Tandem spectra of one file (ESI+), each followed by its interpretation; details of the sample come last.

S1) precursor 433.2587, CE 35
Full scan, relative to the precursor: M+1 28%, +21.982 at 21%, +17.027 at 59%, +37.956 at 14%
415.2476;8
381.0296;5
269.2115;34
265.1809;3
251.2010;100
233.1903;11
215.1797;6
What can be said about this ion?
The ion is C25H37O6+. It comes off at 82.7 min.
Peaks: 215.1797: C16H23+ | 233.1903: C16H25O+ | 251.2010: C16H27O2+ (C9H10O4 lost) | 269.2115: C16H29O3+ (C9H8O3 lost) | 415.2476: C25H35O5+ (H2O lost)

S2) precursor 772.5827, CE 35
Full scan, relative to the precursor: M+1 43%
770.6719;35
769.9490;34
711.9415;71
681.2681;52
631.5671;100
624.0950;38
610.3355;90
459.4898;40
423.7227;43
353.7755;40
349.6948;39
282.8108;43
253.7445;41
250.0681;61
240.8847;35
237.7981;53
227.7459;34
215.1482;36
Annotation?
Fragments are those of a phosphatidylethanolamine. Mass fits PE 38:2, C43H82NO8P, as [M+H]+. Sum composition; the individual chains are not resolved. It comes off at 81.7 min.
Peaks: 250.0681: C5H17NO8P+ | 631.5671: C41H75O4+ (C2H8NO4P lost)

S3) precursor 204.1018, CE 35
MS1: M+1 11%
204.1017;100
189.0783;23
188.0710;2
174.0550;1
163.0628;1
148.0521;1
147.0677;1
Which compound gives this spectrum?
The ion is C12H14NO2+. It comes off at 82.5 min.
Peaks: 174.0550: C10H8NO2+ (C2H6 lost) | 188.0710: C11H10NO2+ (CH4 lost) | 189.0783: C11H11NO2+• | 204.1017: C12H14NO2+ precursor

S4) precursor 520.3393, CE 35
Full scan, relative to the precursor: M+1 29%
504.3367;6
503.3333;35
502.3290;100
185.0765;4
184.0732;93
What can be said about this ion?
Ion C26H51NO7P+, likely [M+H]+ of C26H50NO7P; structure open. It comes off at 81.9 min.
Peaks: 184.0732: C5H15NO4P+ | 502.3290: C26H49NO6P+ (H2O lost)

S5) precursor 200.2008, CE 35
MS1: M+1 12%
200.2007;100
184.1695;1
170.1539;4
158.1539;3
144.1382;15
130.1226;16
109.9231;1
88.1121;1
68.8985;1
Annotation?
Ion C12H26NO+, likely [M+H]+ of C12H25NO; structure open. It comes off at 81.6 min.
Peaks: 88.1121: C5H14N+ (C7H12O lost) | 130.1226: C7H16NO+ (C5H10 lost) | 144.1382: C8H18NO+ (C4H8 lost) | 158.1539: C9H20NO+ (C3H6 lost) | 170.1539: C10H20NO+ (C2H6 lost) | 184.1695: C11H22NO+ (CH4 lost) | 200.2007: C12H26NO+ precursor

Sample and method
Listed for the study as a whole: Petroselinum crispum, blank sample
Mass spectrometer: LTQ-FT (Thermo Fisher Scientific)
Sample metadata: organism: Petroselinum crispum; treatment: greenhouse grown, 34S labeled; tissue: shoot
Title: LC-MS analysis of parsley
Repository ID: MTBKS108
